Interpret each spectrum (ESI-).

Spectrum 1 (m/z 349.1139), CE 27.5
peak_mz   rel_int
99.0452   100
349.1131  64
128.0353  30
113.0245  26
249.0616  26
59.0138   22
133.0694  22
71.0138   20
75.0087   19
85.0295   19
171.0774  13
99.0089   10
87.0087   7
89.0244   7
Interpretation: C14H21O10-; most likely C14H22O10 as [M-H]-. No structure assigned.
Peaks: m/z 349.1131 C14H21O10- (precursor); m/z 249.0616 C9H13O8-; m/z 113.0245 C5H5O3-; m/z 99.0452 C5H7O2-; m/z 99.0089 C4H3O3-; m/z 89.0244 C3H5O3-; m/z 87.0087 C3H3O3-; m/z 85.0295 C4H5O2-; m/z 75.0087 C2H3O3-; m/z 71.0138 C3H3O2-; m/z 59.0138 C2H3O2-

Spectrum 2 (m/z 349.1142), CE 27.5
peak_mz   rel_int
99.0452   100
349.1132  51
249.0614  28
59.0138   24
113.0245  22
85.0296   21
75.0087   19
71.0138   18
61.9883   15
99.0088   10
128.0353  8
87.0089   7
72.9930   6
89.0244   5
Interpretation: Ion formula C14H21O10-; adduct and structure open.
Peaks: m/z 349.1132 C14H21O10- (precursor); m/z 249.0614 C9H13O8-; m/z 113.0245 C5H5O3-; m/z 99.0452 C5H7O2-; m/z 99.0088 C4H3O3-; m/z 89.0244 C3H5O3-; m/z 87.0089 C3H3O3-; m/z 85.0296 C4H5O2-; m/z 75.0087 C2H3O3-; m/z 72.9930 C2HO3-; m/z 71.0138 C3H3O2-; m/z 59.0138 C2H3O2-

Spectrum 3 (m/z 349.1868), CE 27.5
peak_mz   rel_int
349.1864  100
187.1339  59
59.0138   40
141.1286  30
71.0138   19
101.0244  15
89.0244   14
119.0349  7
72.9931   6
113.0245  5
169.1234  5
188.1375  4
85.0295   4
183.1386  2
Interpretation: Ion formula C16H29O8-; adduct and structure open. Class: Fatty Acyls.
Peaks: m/z 349.1864 C16H29O8- (precursor); m/z 187.1339 C10H19O3-; m/z 169.1234 C10H17O2-; m/z 141.1286 C9H17O-; m/z 119.0349 C4H7O4-; m/z 113.0245 C5H5O3-; m/z 101.0244 C4H5O3-; m/z 89.0244 C3H5O3-; m/z 85.0295 C4H5O2-; m/z 72.9931 C2HO3-; m/z 71.0138 C3H3O2-; m/z 59.0138 C2H3O2-

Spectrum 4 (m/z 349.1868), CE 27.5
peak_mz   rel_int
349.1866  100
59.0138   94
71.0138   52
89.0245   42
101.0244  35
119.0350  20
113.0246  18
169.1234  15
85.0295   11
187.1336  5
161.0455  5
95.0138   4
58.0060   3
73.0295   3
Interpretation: Ion formula C16H29O8-; adduct and structure open.
Peaks: m/z 349.1866 C16H29O8- (precursor); m/z 187.1336 C10H19O3-; m/z 169.1234 C10H17O2-; m/z 161.0455 C6H9O5-; m/z 119.0350 C4H7O4-; m/z 113.0246 C5H5O3-; m/z 101.0244 C4H5O3-; m/z 95.0138 C5H3O2-; m/z 89.0245 C3H5O3-; m/z 85.0295 C4H5O2-; m/z 71.0138 C3H3O2-; m/z 59.0138 C2H3O2-

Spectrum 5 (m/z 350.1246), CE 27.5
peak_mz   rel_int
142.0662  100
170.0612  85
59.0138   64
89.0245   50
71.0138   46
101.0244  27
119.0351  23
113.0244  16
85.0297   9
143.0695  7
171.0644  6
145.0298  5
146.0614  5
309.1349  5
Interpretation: C17H20NO7-; most likely C17H21NO7 as [M-H]-. No structure assigned.
Peaks: m/z 170.0612 C11H8NO-; m/z 146.0614 C9H8NO-; m/z 145.0298 C9H5O2-; m/z 142.0662 C10H8N-; m/z 119.0351 C4H7O4-; m/z 113.0244 C5H5O3-; m/z 101.0244 C4H5O3-; m/z 89.0245 C3H5O3-; m/z 85.0297 C4H5O2-; m/z 71.0138 C3H3O2-; m/z 59.0138 C2H3O2-

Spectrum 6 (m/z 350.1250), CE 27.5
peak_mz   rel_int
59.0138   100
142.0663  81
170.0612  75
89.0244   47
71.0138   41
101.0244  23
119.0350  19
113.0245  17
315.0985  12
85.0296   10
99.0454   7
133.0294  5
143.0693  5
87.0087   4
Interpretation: C17H20NO7-; most likely C17H21NO7 as [M-H]-. No structure assigned.
Peaks: m/z 170.0612 C11H8NO-; m/z 142.0663 C10H8N-; m/z 133.0294 C8H5O2-; m/z 119.0350 C4H7O4-; m/z 113.0245 C5H5O3-; m/z 101.0244 C4H5O3-; m/z 99.0454 C5H7O2-; m/z 89.0244 C3H5O3-; m/z 87.0087 C3H3O3-; m/z 85.0296 C4H5O2-; m/z 71.0138 C3H3O2-; m/z 59.0138 C2H3O2-

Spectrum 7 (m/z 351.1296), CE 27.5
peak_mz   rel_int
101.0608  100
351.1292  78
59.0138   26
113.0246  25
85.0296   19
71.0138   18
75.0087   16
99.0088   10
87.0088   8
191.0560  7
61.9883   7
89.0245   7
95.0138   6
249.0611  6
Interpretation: C14H23O10-; most likely C14H24O10 as [M-H]-. No structure assigned.
Peaks: m/z 351.1292 C14H23O10- (precursor); m/z 191.0560 C7H11O6-; m/z 113.0246 C5H5O3-; m/z 101.0608 C5H9O2-; m/z 99.0088 C4H3O3-; m/z 95.0138 C5H3O2-; m/z 89.0245 C3H5O3-; m/z 87.0088 C3H3O3-; m/z 85.0296 C4H5O2-; m/z 75.0087 C2H3O3-; m/z 71.0138 C3H3O2-; m/z 59.0138 C2H3O2-

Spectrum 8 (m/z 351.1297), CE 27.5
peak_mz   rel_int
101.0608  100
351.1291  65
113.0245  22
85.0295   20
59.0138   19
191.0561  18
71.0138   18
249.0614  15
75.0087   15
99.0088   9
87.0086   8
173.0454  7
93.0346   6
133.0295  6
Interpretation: C14H23O10-; most likely C14H24O10 as [M-H]-. No structure assigned.
Peaks: m/z 351.1291 C14H23O10- (precursor); m/z 249.0614 C9H13O8-; m/z 191.0561 C7H11O6-; m/z 173.0454 C7H9O5-; m/z 133.0295 C8H5O2-; m/z 113.0245 C5H5O3-; m/z 101.0608 C5H9O2-; m/z 99.0088 C4H3O3-; m/z 93.0346 C6H5O-; m/z 87.0086 C3H3O3-; m/z 85.0295 C4H5O2-; m/z 75.0087 C2H3O3-; m/z 71.0138 C3H3O2-; m/z 59.0138 C2H3O2-

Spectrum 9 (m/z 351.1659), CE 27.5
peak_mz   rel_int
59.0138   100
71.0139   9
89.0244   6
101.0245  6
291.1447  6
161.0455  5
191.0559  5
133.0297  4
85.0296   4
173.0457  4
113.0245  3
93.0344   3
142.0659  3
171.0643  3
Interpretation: Ion formula probably C15H27O9-.
Peaks: m/z 191.0559 C7H11O6-; m/z 161.0455 C6H9O5-; m/z 133.0297 C8H5O2-; m/z 101.0245 C4H5O3-; m/z 89.0244 C3H5O3-; m/z 71.0139 C3H3O2-; m/z 59.0138 C2H3O2-

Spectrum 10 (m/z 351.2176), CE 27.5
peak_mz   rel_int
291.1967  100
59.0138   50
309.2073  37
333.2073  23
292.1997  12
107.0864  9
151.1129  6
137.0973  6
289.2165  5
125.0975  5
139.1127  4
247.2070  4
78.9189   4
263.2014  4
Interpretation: Ion formula C20H31O5-; adduct and structure open.
Peaks: m/z 333.2073 C20H29O4-; m/z 309.2073 C18H29O4-; m/z 291.1967 C18H27O3-; m/z 247.2070 C17H27O-; m/z 151.1129 C10H15O-; m/z 139.1127 C9H15O-; m/z 137.0973 C9H13O-; m/z 125.0975 C8H13O-; m/z 107.0864 C8H11-; m/z 59.0138 C2H3O2-

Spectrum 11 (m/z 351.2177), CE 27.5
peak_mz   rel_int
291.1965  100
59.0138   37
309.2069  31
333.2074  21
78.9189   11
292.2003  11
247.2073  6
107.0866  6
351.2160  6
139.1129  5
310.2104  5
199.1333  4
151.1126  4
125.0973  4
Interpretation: Ion formula C20H31O5-; adduct and structure open.
Peaks: m/z 351.2160 C20H31O5- (precursor); m/z 333.2074 C20H29O4-; m/z 291.1965 C18H27O3-; m/z 247.2073 C17H27O-; m/z 151.1126 C10H15O-; m/z 139.1129 C9H15O-; m/z 107.0866 C8H11-; m/z 59.0138 C2H3O2-

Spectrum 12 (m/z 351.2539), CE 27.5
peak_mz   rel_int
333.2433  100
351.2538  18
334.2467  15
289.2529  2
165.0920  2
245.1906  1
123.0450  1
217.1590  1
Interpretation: C21H35O4-; most likely C21H36O4 as [M-H]-. No structure assigned.
Peaks: m/z 351.2538 C21H35O4- (precursor); m/z 333.2433 C21H33O3-

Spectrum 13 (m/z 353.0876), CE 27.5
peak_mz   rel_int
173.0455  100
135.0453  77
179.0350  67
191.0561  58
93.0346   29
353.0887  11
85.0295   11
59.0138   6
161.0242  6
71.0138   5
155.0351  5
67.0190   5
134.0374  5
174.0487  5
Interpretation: C16H18O9, seen as [M-H]-. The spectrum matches Cryptochlorogenic acid, O=C(C=Cc1ccc(O)c(O)c1)OC1C(O)CC(O)(C(=O)O)CC1O (MSI level 2).
Peaks: m/z 353.0887 C16H17O9- (precursor); m/z 191.0561 C7H11O6- quinate; m/z 179.0350 C9H7O4- caffeate; m/z 173.0455 C7H9O5-; m/z 161.0242 C9H5O3-; m/z 155.0351 C7H7O4-; m/z 135.0453 C8H7O2-; m/z 93.0346 C6H5O-; m/z 85.0295 C4H5O2-; m/z 71.0138 C3H3O2-; m/z 67.0190 C4H3O-; m/z 59.0138 C2H3O2- acetate or sugar cross-ring ion

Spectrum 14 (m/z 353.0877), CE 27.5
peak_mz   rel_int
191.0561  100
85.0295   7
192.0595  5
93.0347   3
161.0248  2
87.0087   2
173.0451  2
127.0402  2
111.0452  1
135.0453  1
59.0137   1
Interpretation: [M-H]- of Chlorogenic Acid (C16H18O9); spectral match. O=C(C=Cc1ccc(O)c(O)c1)OC1CC(O)(C(=O)O)CC(O)C1O Could also be 1-Caffeoylquinic acid (O=C(C=Cc1ccc(O)c(O)c1)OC1(C(=O)O)CC(O)C(O)C(O)C1). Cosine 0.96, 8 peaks.
Peaks: m/z 191.0561 C7H11O6-; m/z 161.0248 C9H5O3-; m/z 135.0453 C8H7O2-; m/z 127.0402 C6H7O3-; m/z 111.0452 C6H7O2-; m/z 93.0347 C6H5O-; m/z 87.0087 C3H3O3-; m/z 85.0295 C4H5O2-

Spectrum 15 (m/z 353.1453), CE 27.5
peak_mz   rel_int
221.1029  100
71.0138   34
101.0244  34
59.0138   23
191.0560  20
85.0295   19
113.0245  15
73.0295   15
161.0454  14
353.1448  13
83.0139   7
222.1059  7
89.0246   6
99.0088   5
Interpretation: C14H25O10-; most likely C14H26O10 as [M-H]-. No structure assigned. Class: Organooxygen compounds.
Peaks: m/z 353.1448 C14H25O10- (precursor); m/z 221.1029 C9H17O6-; m/z 191.0560 C7H11O6-; m/z 161.0454 C6H9O5-; m/z 113.0245 C5H5O3-; m/z 101.0244 C4H5O3-; m/z 99.0088 C4H3O3-; m/z 89.0246 C3H5O3-; m/z 85.0295 C4H5O2-; m/z 83.0139 C4H3O2-; m/z 73.0295 C3H5O2-; m/z 71.0138 C3H3O2-; m/z 59.0138 C2H3O2-
Chance of each structure for C14H26O10 [M-H]-: CCCOC1OC(CO)C(O)C(O)C1OC1OCC(O)C(O)C1O 47%; CC(C)OC1OC(COC2OCC(O)(CO)C2O)C(O)C(O)C1O 15%; not listed 38%

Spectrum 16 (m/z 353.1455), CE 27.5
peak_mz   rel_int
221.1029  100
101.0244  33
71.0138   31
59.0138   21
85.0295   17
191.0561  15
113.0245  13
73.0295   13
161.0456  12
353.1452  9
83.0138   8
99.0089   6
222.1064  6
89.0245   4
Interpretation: C14H25O10-; most likely C14H26O10 as [M-H]-. No structure assigned.
Peaks: m/z 353.1452 C14H25O10- (precursor); m/z 221.1029 C9H17O6-; m/z 191.0561 C7H11O6-; m/z 161.0456 C6H9O5-; m/z 113.0245 C5H5O3-; m/z 101.0244 C4H5O3-; m/z 99.0089 C4H3O3-; m/z 85.0295 C4H5O2-; m/z 83.0138 C4H3O2-; m/z 73.0295 C3H5O2-; m/z 71.0138 C3H3O2-; m/z 59.0138 C2H3O2-
Chance of each structure for C14H26O10 [M-H]-: CCCOC1OC(CO)C(O)C(O)C1OC1OCC(O)C(O)C1O 47%; CC(C)OC1OC(COC2OCC(O)(CO)C2O)C(O)C(O)C1O 15%; not listed 38%

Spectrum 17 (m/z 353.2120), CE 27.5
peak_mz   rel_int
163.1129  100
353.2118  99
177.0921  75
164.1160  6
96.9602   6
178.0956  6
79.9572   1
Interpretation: C23H29O3-; most likely C23H30O3 as [M-H]-. No structure assigned. Class: Benzene and substituted derivatives.
Peaks: m/z 353.2118 C23H29O3- (precursor); m/z 177.0921 C11H13O2-; m/z 163.1129 C11H15O-
Chance of each structure for C23H30O3 [M-H]-: Cc1cc(Cc2cc(C)cc(C(C)(C)C=O)c2O)c(O)c(C(C)(C)C)c1 (in silico) 10%; Cc1cc(C(C)(C)C)cc(Cc2cc(C(C)(C)C)cc(C=O)c2O)c1O 9%; Cc1cc(Cc2cc(C=O)cc(C(C)(C)C)c2O)c(O)c(C(C)(C)C)c1 (in silico) 4%; bis(3-tert-butyl-2-hydroxy-5-methylphenyl)methanone, Cc1cc(C(=O)c2cc(C)cc(C(C)(C)C)c2O)c(O)c(C(C)(C)C)c1 3%; not listed 74%

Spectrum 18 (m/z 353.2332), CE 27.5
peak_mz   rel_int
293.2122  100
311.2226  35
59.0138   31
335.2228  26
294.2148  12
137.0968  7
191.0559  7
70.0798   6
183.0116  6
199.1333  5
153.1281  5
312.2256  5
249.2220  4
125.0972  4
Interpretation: Ion formula C20H33O5-; adduct and structure open.
Peaks: m/z 335.2228 C20H31O4-; m/z 293.2122 C18H29O3-; m/z 153.1281 C10H17O-; m/z 137.0968 C9H13O-; m/z 59.0138 C2H3O2-

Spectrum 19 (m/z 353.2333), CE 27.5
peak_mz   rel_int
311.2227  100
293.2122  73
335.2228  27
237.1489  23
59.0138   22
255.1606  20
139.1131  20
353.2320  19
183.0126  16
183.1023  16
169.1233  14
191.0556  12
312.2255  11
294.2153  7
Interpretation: Ion formula C20H33O5-; adduct and structure open.
Peaks: m/z 353.2320 C20H33O5- (precursor); m/z 335.2228 C20H31O4-; m/z 311.2227 C18H31O4-; m/z 293.2122 C18H29O3-; m/z 255.1606 C14H23O4-; m/z 183.1023 C10H15O3-; m/z 169.1233 C10H17O2-; m/z 139.1131 C9H15O-; m/z 59.0138 C2H3O2-

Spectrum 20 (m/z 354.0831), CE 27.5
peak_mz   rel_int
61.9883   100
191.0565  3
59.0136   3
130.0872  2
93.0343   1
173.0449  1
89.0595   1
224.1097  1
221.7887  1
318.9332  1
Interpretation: Ion formula probably C15H16NO9-.

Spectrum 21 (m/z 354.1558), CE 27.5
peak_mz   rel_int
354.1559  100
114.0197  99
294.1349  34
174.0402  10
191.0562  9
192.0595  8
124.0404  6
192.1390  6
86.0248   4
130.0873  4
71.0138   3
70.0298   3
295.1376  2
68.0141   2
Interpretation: Ion formula C17H24NO7-; adduct and structure open.
Peaks: m/z 354.1559 C17H24NO7- (precursor); m/z 294.1349 C15H20NO5-; m/z 192.1390 C12H18NO-; m/z 191.0562 C7H11O6-; m/z 124.0404 C6H6NO2-; m/z 114.0197 C4H4NO3-

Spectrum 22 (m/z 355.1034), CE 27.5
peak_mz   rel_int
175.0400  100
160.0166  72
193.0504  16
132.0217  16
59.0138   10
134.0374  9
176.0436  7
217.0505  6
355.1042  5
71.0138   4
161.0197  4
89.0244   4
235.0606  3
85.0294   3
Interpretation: C16H19O9-; most likely C16H20O9 as [M-H]-. No structure assigned. Class: Cinnamic acids and derivatives.
Peaks: m/z 355.1042 C16H19O9- (precursor); m/z 217.0505 C12H9O4-; m/z 193.0504 C10H9O4-; m/z 175.0400 C10H7O3-; m/z 71.0138 C3H3O2-; m/z 59.0138 C2H3O2-
Chance of each structure for C16H20O9 [M-H]-: COc1cc(C=CC(=O)OC2C(O)OC(CO)C(O)C2O)ccc1O 47%; HY-N2723, COc1cc(C=CC(=O)OCC2OC(O)C(O)C(O)C2O)ccc1O 4%; Feruloyl Hexoside, COc1cc(C=CC(=O)OC2OC(CO)C(O)C(O)C2O)ccc1O 4%; not listed 45%

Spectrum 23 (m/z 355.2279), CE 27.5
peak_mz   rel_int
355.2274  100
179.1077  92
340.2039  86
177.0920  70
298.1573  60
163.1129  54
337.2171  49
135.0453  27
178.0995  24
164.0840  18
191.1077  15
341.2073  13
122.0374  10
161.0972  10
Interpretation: C23H31O3-; most likely C23H32O3 as [M-H]-. No structure assigned.
Peaks: m/z 355.2274 C23H31O3- (precursor); m/z 191.1077 C12H15O2-; m/z 179.1077 C11H15O2-; m/z 178.0995 C11H14O2-•; m/z 177.0920 C11H13O2-; m/z 164.0840 C10H12O2-•; m/z 163.1129 C11H15O-; m/z 161.0972 C11H13O-; m/z 135.0453 C8H7O2-; m/z 122.0374 C7H6O2-•

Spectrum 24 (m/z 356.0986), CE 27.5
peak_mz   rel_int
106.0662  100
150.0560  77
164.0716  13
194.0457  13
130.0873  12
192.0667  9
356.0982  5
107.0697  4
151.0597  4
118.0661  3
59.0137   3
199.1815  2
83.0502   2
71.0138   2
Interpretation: C15H18NO9-; most likely C15H19NO9 as [M-H]-. No structure assigned. Class: Pyridines and derivatives.
Peaks: m/z 356.0982 C15H18NO9- (precursor); m/z 194.0457 C9H8NO4-; m/z 192.0667 C10H10NO3-; m/z 164.0716 C9H10NO2-; m/z 150.0560 C8H8NO2-; m/z 130.0873 C6H12NO2-; m/z 106.0662 C7H8N-

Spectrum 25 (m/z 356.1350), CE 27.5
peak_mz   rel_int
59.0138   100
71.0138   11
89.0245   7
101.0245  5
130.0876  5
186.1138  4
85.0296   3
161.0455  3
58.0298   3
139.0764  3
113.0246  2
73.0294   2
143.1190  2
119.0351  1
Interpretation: Ion formula probably C16H22NO8-.
Peaks: m/z 186.1138 C9H16NO3-; m/z 130.0876 C6H12NO2-; m/z 101.0245 C4H5O3-; m/z 89.0245 C3H5O3-; m/z 71.0138 C3H3O2-; m/z 59.0138 C2H3O2-

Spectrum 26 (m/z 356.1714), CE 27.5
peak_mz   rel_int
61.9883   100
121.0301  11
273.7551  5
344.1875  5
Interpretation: Ion formula C17H26NO7-; adduct and structure open.
Peaks: m/z 121.0301 C7H5O2-

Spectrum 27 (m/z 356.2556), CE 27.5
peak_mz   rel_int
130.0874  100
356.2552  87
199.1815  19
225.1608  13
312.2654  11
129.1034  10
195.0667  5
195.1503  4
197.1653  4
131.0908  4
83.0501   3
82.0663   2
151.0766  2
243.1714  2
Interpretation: C18H34N3O4-; most likely C18H35N3O4 as [M-H]-. No structure assigned.
Peaks: m/z 356.2552 C18H34N3O4- (precursor); m/z 225.1608 C12H21N2O2-; m/z 199.1815 C11H23N2O-; m/z 195.1503 C11H19N2O-; m/z 195.0667 C10H11O4-; m/z 130.0874 C6H12NO2-; m/z 129.1034 C6H13N2O-

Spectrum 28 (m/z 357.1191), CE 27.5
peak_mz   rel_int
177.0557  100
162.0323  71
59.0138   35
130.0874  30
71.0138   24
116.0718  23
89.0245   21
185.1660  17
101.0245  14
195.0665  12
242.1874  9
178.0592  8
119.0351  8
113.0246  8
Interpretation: C16H21O9-; most likely C16H22O9 as [M-H]-. No structure assigned.
Peaks: m/z 195.0665 C10H11O4-; m/z 177.0557 C10H9O3-; m/z 162.0323 C9H6O3-•; m/z 119.0351 C4H7O4-; m/z 113.0246 C5H5O3-; m/z 101.0245 C4H5O3-; m/z 89.0245 C3H5O3-; m/z 71.0138 C3H3O2-; m/z 59.0138 C2H3O2-

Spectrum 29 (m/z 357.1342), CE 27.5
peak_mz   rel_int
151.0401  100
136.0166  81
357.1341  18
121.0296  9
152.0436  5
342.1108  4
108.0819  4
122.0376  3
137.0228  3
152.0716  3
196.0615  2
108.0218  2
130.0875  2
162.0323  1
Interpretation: Level 2: pinoresinol | C20H22O6 | [M-H]- | COc1cc(C2OCC3C(c4ccc(O)c(OC)c4)OCC23)ccc1O. (Lignans, neolignans and related compounds / Furanoid lignans). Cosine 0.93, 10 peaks.
Peaks: m/z 357.1341 C20H21O6- (precursor); m/z 151.0401 C8H7O3-; m/z 136.0166 C7H4O3-•; m/z 121.0296 C7H5O2-

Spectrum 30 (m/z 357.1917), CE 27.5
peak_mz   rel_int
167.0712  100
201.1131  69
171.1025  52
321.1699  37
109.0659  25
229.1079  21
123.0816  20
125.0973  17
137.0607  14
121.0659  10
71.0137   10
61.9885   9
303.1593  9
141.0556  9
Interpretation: C18H29O7-; most likely C18H30O7 as [M-H]-. No structure assigned.
Peaks: m/z 229.1079 C11H17O5-; m/z 201.1131 C10H17O4-; m/z 171.1025 C9H15O3-; m/z 167.0712 C9H11O3-; m/z 141.0556 C7H9O3-; m/z 137.0607 C8H9O2-; m/z 125.0973 C8H13O-; m/z 123.0816 C8H11O-; m/z 121.0659 C8H9O-; m/z 109.0659 C7H9O-; m/z 71.0137 C3H3O2-

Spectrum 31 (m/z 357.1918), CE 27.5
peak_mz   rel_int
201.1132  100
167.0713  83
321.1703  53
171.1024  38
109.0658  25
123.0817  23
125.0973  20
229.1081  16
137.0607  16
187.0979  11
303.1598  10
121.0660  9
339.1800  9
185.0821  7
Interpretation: C18H29O7-; most likely C18H30O7 as [M-H]-. No structure assigned.
Peaks: m/z 229.1081 C11H17O5-; m/z 201.1132 C10H17O4-; m/z 187.0979 C9H15O4-; m/z 185.0821 C9H13O4-; m/z 171.1024 C9H15O3-; m/z 167.0713 C9H11O3-; m/z 137.0607 C8H9O2-; m/z 125.0973 C8H13O-; m/z 123.0817 C8H11O-; m/z 121.0660 C8H9O-; m/z 109.0658 C7H9O-

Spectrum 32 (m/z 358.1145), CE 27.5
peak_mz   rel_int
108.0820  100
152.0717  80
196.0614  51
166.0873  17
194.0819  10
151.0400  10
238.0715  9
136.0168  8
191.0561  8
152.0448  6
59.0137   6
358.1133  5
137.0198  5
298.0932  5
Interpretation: C15H20NO9-; most likely C15H21NO9 as [M-H]-. No structure assigned.
Peaks: m/z 358.1133 C15H20NO9- (precursor); m/z 298.0932 C13H16NO7-; m/z 196.0614 C9H10NO4-; m/z 194.0819 C10H12NO3-; m/z 191.0561 C7H11O6-; m/z 166.0873 C9H12NO2-; m/z 152.0717 C8H10NO2-; m/z 151.0400 C8H7O3-; m/z 108.0820 C7H10N-; m/z 59.0137 C2H3O2-

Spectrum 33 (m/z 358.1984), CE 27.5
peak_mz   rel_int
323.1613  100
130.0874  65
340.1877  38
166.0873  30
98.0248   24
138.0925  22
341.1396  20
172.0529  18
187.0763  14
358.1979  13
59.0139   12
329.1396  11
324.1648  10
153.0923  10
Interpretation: C16H28N3O6-; most likely C16H29N3O6 as [M-H]-. No structure assigned. Class: Polypeptides.
Peaks: m/z 358.1979 C16H28N3O6- (precursor); m/z 340.1877 C16H26N3O5-; m/z 323.1613 C16H23N2O5-; m/z 187.0763 C12H11O2-; m/z 172.0529 C9H6N3O-; m/z 166.0873 C9H12NO2-; m/z 153.0923 C9H13O2-; m/z 138.0925 C8H12NO-; m/z 130.0874 C6H12NO2-; m/z 98.0248 C4H4NO2-; m/z 59.0139 C2H3O2-
Chance of each structure for C16H29N3O6 [M-H]-: Asp-Ile-Leu, CCC(C)C(NC(=O)C(N)CC(=O)O)C(=O)NC(CC(C)C)C(=O)O 8%; Asp-Ile-Ile, CCC(C)C(NC(=O)C(NC(=O)C(N)CC(=O)O)C(C)CC)C(=O)O 6%; Asp-Leu-Ile, CCC(C)C(NC(=O)C(CC(C)C)NC(=O)C(N)CC(=O)O)C(=O)O 6%; not listed 80%

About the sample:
Species named by the depositors: Lycium chinense
Acquired on: Q Exactive
Title: Reference metabolome of Lycium chinense, several tissues, redundant spectra removed
